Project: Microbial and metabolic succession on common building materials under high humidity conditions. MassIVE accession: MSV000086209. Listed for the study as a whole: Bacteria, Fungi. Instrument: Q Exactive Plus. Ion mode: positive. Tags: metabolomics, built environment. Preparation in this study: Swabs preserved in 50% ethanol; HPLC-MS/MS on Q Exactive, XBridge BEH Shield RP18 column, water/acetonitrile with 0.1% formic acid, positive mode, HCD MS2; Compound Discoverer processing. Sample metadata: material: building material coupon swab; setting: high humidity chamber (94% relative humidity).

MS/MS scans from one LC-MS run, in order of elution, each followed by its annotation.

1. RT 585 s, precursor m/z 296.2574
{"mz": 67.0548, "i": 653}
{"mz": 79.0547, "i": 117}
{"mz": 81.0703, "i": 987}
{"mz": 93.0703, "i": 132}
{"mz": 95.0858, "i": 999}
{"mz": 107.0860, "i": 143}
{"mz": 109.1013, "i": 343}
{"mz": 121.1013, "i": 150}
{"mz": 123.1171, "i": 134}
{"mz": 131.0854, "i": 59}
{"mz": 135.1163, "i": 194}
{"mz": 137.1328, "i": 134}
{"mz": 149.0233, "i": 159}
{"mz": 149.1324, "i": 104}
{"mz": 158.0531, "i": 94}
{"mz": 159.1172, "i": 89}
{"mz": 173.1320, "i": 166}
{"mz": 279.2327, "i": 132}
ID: Ion formula C18H34NO2+; adduct and structure open. Likely class: Fatty Acyls.
Fragment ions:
m/z 67.0548 C5H7+
m/z 79.0547 C6H7+
m/z 81.0703 C6H9+
m/z 93.0703 C7H9+
m/z 95.0858 C7H11+
m/z 107.0860 C8H11+
m/z 109.1013 C8H13+
m/z 121.1013 C9H13+
m/z 123.1171 C9H15+
m/z 131.0854 C10H11+
m/z 135.1163 C10H15+
m/z 137.1328 C10H17+
m/z 149.1324 C11H17+
m/z 159.1172 C12H15+
m/z 279.2327 C18H31O2+

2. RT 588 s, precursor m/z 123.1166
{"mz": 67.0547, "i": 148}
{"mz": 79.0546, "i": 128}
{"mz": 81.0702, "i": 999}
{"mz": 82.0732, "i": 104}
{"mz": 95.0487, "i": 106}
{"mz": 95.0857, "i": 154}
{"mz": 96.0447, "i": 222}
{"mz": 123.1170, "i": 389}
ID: Ion formula C9H15+; adduct and structure open.
Fragment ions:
m/z 67.0547 C5H7+
m/z 79.0546 C6H7+
m/z 81.0702 C6H9+
m/z 95.0857 C7H11+
m/z 123.1170 C9H15+ (precursor)

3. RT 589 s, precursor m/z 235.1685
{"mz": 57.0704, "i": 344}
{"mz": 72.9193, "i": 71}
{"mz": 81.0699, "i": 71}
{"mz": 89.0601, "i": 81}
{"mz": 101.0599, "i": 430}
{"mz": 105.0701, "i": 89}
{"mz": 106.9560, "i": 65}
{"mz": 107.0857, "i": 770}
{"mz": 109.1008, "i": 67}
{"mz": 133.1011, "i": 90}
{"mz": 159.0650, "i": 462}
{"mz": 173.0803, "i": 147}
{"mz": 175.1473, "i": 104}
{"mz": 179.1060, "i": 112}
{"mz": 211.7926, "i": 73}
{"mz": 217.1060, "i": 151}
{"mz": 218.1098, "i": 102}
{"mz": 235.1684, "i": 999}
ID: Ion C15H23O2+, likely [M+H]+ of C15H22O2; structure open. Likely class: Benzene and substituted derivatives.
Chance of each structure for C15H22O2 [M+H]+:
3,5-Ditert-butyl-4-hydroxybenzaldehyde, CC(C)(C)c1cc(C=O)cc(C(C)(C)C)c1O (30%)
3,5-Di-tert-butylsalicylaldehyde, CC(C)(C)c1cc(C=O)c(O)c(C(C)(C)C)c1 (7%)
something else (63%)
Fragment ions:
m/z 57.0704 C4H9+
m/z 81.0699 C6H9+
m/z 101.0599 C5H9O2+
m/z 105.0701 C8H9+
m/z 107.0857 C8H11+
m/z 109.1008 C8H13+
m/z 133.1011 C10H13+
m/z 175.1473 C13H19+
m/z 179.1060 C11H15O2+
m/z 235.1684 C15H23O2+ (precursor)

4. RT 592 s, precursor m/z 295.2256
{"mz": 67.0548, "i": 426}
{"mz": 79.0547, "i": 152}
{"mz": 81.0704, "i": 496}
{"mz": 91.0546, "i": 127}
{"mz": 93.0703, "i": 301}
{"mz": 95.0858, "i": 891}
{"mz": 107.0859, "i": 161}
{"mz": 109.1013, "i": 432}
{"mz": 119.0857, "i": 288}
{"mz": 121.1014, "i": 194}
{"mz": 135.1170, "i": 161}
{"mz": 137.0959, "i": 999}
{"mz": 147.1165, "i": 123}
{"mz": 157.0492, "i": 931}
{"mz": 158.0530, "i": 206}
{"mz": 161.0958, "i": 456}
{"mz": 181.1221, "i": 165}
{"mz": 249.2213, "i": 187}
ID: Ion formula C18H31O3+; adduct and structure open.
Fragment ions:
m/z 67.0548 C5H7+
m/z 79.0547 C6H7+
m/z 81.0704 C6H9+
m/z 91.0546 C7H7+
m/z 93.0703 C7H9+
m/z 95.0858 C7H11+
m/z 107.0859 C8H11+
m/z 109.1013 C8H13+
m/z 119.0857 C9H11+
m/z 121.1014 C9H13+
m/z 135.1170 C10H15+
m/z 137.0959 C9H13O+
m/z 147.1165 C11H15+
m/z 161.0958 C11H13O+
m/z 181.1221 C11H17O2+
m/z 249.2213 C17H29O+

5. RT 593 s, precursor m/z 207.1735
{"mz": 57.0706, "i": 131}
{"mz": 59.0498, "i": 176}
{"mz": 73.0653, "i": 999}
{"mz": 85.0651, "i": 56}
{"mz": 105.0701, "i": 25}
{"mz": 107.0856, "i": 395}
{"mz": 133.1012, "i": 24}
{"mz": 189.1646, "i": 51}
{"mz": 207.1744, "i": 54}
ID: Ion formula C14H23O+; adduct and structure open.
Fragment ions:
m/z 57.0706 C4H9+
m/z 59.0498 C3H7O+
m/z 73.0653 C4H9O+
m/z 85.0651 C5H9O+
m/z 107.0856 C8H11+
m/z 189.1646 C14H21+
m/z 207.1744 C14H23O+ (precursor)

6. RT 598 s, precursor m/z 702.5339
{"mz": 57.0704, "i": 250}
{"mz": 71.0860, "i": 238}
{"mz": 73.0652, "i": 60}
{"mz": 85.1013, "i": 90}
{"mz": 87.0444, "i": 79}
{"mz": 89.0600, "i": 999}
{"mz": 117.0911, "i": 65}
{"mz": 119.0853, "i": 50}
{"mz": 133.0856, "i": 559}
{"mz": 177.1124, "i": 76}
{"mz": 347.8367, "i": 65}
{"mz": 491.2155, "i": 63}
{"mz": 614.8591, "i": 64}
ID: Ion C35H76NO12+, likely [M+NH4]+ of C35H72O12; structure open. Likely class: Organooxygen compounds.
Chance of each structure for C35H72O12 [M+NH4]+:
CCCCCCCCCCCCCOCCOCCOCCOCCOCCOCCOCCOCCOCCOCCOCCO (30%)
CC(C)CCCCCCCCCCOCCOCCOCCOCCOCCOCCOCCOCCOCCOCCOCCO (8%)
something else (62%)
Fragment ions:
m/z 57.0704 C4H9+
m/z 71.0860 C5H11+
m/z 73.0652 C4H9O+
m/z 85.1013 C6H13+
m/z 87.0444 C4H7O2+
m/z 89.0600 C4H9O2+
m/z 117.0911 C6H13O2+
m/z 119.0853 C9H11+
m/z 133.0856 C6H13O3+
m/z 177.1124 C8H17O4+

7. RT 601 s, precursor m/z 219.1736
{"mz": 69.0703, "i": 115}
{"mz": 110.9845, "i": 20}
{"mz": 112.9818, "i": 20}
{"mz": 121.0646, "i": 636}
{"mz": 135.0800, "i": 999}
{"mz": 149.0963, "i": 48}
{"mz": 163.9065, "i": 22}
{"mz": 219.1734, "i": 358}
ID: Ion formula C15H23O+; adduct and structure open.
Fragment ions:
m/z 69.0703 C5H9+
m/z 121.0646 C8H9O+
m/z 135.0800 C9H11O+
m/z 149.0963 C10H13O+
m/z 219.1734 C15H23O+ (precursor)

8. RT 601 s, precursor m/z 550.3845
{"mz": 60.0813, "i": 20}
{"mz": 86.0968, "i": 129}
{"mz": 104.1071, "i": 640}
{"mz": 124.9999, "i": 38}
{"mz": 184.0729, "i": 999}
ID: Level 3: LPC 20:1 | C28H56NO7P | [M+H]+. The chain is known only by its carbons and double bonds.
Fragment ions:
m/z 86.0968 C5H12N+
m/z 104.1071 C5H14NO+
m/z 184.0729 C5H15NO4P+

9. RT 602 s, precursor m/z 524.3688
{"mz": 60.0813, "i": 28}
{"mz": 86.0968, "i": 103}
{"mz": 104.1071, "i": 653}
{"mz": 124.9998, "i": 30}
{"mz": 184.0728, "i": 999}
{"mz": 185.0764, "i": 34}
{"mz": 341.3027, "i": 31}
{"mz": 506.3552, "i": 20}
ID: Fragments are those of a lysophosphatidylcholine. Mass fits LPC 18:0, C26H54NO7P, as [M+H]+. Branching and the place of the chain on the backbone are not determined.
Fragment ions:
m/z 86.0968 C5H12N+
m/z 104.1071 C5H14NO+
m/z 184.0728 C5H15NO4P+

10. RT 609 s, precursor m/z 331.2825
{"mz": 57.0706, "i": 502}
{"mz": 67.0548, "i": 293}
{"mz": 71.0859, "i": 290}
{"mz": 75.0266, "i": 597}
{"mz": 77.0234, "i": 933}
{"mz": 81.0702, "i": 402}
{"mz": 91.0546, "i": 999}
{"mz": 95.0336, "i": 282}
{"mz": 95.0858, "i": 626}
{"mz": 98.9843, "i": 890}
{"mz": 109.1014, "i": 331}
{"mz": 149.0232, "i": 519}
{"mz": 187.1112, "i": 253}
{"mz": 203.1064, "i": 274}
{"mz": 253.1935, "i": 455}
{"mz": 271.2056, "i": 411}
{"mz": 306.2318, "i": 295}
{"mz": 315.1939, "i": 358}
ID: Ion C19H39O4+, likely [M+H]+ of C19H38O4; structure open.
Fragment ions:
m/z 57.0706 C4H9+
m/z 67.0548 C5H7+
m/z 71.0859 C5H11+
m/z 77.0234 C2H5O3+
m/z 81.0702 C6H9+
m/z 91.0546 C7H7+
m/z 95.0336 C2H7O4+
m/z 95.0858 C7H11+
m/z 109.1014 C8H13+

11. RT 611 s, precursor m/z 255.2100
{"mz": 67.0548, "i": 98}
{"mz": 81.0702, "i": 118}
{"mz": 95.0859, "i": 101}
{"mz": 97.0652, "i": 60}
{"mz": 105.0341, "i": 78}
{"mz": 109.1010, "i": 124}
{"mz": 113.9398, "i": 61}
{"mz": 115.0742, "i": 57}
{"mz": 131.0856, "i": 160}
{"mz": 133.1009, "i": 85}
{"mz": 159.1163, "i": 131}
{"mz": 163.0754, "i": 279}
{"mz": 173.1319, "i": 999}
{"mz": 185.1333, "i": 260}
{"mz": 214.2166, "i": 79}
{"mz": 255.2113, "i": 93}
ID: Ion formula C19H27+; adduct and structure open.
Fragment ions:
m/z 67.0548 C5H7+
m/z 81.0702 C6H9+
m/z 95.0859 C7H11+
m/z 109.1010 C8H13+
m/z 131.0856 C10H11+
m/z 133.1009 C10H13+
m/z 159.1163 C12H15+
m/z 173.1319 C13H17+
m/z 185.1333 C14H17+
m/z 255.2113 C19H27+ (precursor)

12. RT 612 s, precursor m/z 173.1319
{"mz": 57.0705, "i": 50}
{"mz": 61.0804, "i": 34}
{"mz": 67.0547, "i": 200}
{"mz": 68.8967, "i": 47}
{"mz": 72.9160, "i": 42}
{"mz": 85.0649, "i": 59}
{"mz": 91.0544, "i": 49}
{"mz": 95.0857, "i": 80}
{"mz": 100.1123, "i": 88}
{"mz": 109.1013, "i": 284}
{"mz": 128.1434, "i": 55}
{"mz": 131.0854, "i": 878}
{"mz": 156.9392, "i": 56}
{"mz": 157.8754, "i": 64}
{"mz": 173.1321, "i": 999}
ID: Ion formula C13H17+; adduct and structure open.
Fragment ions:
m/z 57.0705 C4H9+
m/z 67.0547 C5H7+
m/z 91.0544 C7H7+
m/z 95.0857 C7H11+
m/z 109.1013 C8H13+
m/z 131.0854 C10H11+
m/z 173.1321 C13H17+ (precursor)

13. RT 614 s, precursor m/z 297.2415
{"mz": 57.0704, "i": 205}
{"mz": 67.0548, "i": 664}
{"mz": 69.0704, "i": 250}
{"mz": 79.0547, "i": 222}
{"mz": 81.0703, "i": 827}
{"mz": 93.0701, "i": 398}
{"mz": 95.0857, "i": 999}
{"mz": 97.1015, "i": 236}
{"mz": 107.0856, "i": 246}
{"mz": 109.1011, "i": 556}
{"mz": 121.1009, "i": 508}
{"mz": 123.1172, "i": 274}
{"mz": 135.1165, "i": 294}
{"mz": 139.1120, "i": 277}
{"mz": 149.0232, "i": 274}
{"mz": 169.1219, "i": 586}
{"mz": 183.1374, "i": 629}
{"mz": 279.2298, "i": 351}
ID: Ion formula C18H33O3+; adduct and structure open.
Fragment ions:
m/z 57.0704 C4H9+
m/z 67.0548 C5H7+
m/z 69.0704 C5H9+
m/z 79.0547 C6H7+
m/z 81.0703 C6H9+
m/z 93.0701 C7H9+
m/z 95.0857 C7H11+
m/z 97.1015 C7H13+
m/z 107.0856 C8H11+
m/z 109.1011 C8H13+
m/z 121.1009 C9H13+
m/z 123.1172 C9H15+
m/z 135.1165 C10H15+
m/z 139.1120 C9H15O+
m/z 169.1219 C10H17O2+
m/z 183.1374 C11H19O2+

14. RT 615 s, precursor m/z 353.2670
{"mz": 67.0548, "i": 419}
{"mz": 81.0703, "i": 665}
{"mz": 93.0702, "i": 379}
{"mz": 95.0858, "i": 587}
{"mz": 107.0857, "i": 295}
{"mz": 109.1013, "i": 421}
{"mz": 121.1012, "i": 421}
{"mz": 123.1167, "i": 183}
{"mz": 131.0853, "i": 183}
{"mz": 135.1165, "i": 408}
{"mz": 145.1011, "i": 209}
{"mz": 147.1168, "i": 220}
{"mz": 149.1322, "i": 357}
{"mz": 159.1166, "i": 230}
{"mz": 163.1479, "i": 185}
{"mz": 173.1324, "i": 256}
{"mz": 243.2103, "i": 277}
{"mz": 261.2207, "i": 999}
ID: [M+H]+ of MG 18:3, C21H36O4.
Fragment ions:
m/z 67.0548 C5H7+
m/z 81.0703 C6H9+
m/z 93.0702 C7H9+
m/z 95.0858 C7H11+
m/z 107.0857 C8H11+
m/z 109.1013 C8H13+
m/z 121.1012 C9H13+
m/z 123.1167 C9H15+
m/z 131.0853 C10H11+
m/z 135.1165 C10H15+
m/z 145.1011 C11H13+
m/z 147.1168 C11H15+
m/z 149.1322 C11H17+
m/z 159.1166 C12H15+
m/z 163.1479 C12H19+
m/z 173.1324 C13H17+
m/z 243.2103 C18H27+
m/z 261.2207 C18H29O+

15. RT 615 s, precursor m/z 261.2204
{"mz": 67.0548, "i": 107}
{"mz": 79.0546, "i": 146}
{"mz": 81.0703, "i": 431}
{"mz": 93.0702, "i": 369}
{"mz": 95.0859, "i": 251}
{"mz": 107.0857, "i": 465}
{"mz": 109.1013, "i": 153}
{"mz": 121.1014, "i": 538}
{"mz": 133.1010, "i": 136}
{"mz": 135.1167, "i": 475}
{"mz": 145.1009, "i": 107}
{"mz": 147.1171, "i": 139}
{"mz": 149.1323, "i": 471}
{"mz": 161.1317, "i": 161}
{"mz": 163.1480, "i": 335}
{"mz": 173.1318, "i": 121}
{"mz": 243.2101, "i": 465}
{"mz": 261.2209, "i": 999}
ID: Ion formula C18H29O+; adduct and structure open.
Fragment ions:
m/z 67.0548 C5H7+
m/z 79.0546 C6H7+
m/z 81.0703 C6H9+
m/z 93.0702 C7H9+
m/z 95.0859 C7H11+
m/z 107.0857 C8H11+
m/z 109.1013 C8H13+
m/z 121.1014 C9H13+
m/z 133.1010 C10H13+
m/z 135.1167 C10H15+
m/z 145.1009 C11H13+
m/z 147.1171 C11H15+
m/z 149.1323 C11H17+
m/z 161.1317 C12H17+
m/z 163.1480 C12H19+
m/z 173.1318 C13H17+
m/z 243.2101 C18H27+
m/z 261.2209 C18H29O+ (precursor)

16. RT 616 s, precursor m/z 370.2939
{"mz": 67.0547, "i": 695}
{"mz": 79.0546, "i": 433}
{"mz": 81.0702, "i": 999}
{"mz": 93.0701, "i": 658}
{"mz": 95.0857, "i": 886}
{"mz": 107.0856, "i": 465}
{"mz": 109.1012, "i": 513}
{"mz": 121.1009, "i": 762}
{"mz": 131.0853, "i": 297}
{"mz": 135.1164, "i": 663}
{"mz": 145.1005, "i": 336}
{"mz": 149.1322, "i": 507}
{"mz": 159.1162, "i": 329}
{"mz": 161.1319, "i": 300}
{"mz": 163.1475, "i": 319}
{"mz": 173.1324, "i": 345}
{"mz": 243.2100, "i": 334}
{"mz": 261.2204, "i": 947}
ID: [M+NH4]+ of C21H36O4. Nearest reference: MG 18:3; the fit is partial. Double-bond position and branching are not determined.
Fragment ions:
m/z 79.0546 C6H7+
m/z 81.0702 C6H9+
m/z 93.0701 C7H9+
m/z 95.0857 C7H11+
m/z 107.0856 C8H11+
m/z 109.1012 C8H13+
m/z 121.1009 C9H13+
m/z 131.0853 C10H11+
m/z 135.1164 C10H15+
m/z 145.1005 C11H13+
m/z 149.1322 C11H17+
m/z 159.1162 C12H15+
m/z 161.1319 C12H17+
m/z 163.1475 C12H19+
m/z 173.1324 C13H17+
m/z 243.2100 C18H27+
m/z 261.2204 C18H29O+

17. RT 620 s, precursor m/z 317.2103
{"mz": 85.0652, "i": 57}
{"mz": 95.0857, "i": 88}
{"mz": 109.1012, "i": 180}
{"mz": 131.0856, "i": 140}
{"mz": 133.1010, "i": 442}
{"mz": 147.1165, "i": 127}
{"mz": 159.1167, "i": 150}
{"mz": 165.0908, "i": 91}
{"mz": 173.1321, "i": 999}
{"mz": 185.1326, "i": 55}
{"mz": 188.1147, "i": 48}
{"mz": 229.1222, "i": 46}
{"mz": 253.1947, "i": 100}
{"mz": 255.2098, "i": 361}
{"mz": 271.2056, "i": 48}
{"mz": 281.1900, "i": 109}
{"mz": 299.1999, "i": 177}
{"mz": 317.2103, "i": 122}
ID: Ion formula C20H29O3+; adduct and structure open.
Fragment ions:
m/z 85.0652 C5H9O+
m/z 95.0857 C7H11+
m/z 109.1012 C8H13+
m/z 131.0856 C10H11+
m/z 133.1010 C10H13+
m/z 147.1165 C11H15+
m/z 159.1167 C12H15+
m/z 165.0908 C10H13O2+
m/z 173.1321 C13H17+
m/z 185.1326 C14H17+
m/z 229.1222 C15H17O2+
m/z 253.1947 C19H25+
m/z 255.2098 C19H27+
m/z 271.2056 C19H27O+
m/z 281.1900 C20H25O+
m/z 299.1999 C20H27O2+
m/z 317.2103 C20H29O3+ (precursor)

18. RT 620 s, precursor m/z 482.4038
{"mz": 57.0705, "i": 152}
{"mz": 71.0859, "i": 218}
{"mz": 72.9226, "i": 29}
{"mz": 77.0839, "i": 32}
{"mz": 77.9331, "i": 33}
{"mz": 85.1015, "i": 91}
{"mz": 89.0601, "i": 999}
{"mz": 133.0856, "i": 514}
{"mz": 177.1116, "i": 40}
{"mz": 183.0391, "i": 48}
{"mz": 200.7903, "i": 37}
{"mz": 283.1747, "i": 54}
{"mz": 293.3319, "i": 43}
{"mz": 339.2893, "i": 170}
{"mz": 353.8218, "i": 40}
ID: Ion C25H56NO7+, likely [M+NH4]+ of C25H52O7; structure open.
Chance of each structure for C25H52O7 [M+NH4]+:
CCCCCCCCCCCCCOCCOCCOCCOCCOCCOCCO (30%)
CC(C)CCCCCCCCCCOCCOCCOCCOCCOCCOCCO (11%)
something else (59%)
Fragment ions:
m/z 57.0705 C4H9+
m/z 71.0859 C5H11+
m/z 85.1015 C6H13+
m/z 283.1747 C12H27O7+

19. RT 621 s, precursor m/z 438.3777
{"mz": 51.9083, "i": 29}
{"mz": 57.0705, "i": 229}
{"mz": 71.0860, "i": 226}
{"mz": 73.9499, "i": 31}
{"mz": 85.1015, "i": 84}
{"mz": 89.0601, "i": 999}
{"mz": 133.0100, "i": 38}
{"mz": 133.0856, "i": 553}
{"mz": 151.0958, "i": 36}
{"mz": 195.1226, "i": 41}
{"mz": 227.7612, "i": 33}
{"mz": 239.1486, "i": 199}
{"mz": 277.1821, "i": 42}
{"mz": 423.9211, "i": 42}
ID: Ion C23H52NO6+, likely [M+NH4]+ of C23H48O6; structure open. Likely class: Organooxygen compounds.
Chance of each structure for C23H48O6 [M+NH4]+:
2-[2-[2-[2-(2-tridecoxyethoxy)ethoxy]ethoxy]ethoxy]ethanol, CCCCCCCCCCCCCOCCOCCOCCOCCOCCO (30%)
something else (70%)
Fragment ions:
m/z 57.0705 C4H9+
m/z 71.0860 C5H11+
m/z 85.1015 C6H13+
m/z 195.1226 C8H19O5+
m/z 239.1486 C10H23O6+

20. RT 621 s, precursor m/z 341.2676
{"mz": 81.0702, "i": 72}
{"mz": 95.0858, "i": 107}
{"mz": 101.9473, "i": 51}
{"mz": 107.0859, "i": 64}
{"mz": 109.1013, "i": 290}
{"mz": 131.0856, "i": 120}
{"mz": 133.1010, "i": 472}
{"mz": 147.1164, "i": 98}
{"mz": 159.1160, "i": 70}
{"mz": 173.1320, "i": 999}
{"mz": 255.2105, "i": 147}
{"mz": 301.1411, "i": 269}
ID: Ion C20H37O4+, likely [M+H]+ of C20H36O4; structure open.
Chance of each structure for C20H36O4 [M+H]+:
4-[bis(4-hydroxycyclohexyl)methyl]-2-methoxycyclohexan-1-ol, COC1CC(C(C2CCC(O)CC2)C2CCC(O)CC2)CCC1O (7%)
CCCCCC(O)C=CC1CCC(O)C1CCC(C)CC(=O)OC (6%)
Prostaglandin F2.alpha. Alcohol, CCCCCC(O)C=CC1C(O)CC(O)C1CC=CCCCCO (5%)
something else (82%)
Fragment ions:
m/z 81.0702 C6H9+
m/z 95.0858 C7H11+
m/z 107.0859 C8H11+
m/z 109.1013 C8H13+
m/z 131.0856 C10H11+
m/z 133.1010 C10H13+
m/z 147.1164 C11H15+
m/z 159.1160 C12H15+
m/z 173.1320 C13H17+
m/z 255.2105 C19H27+
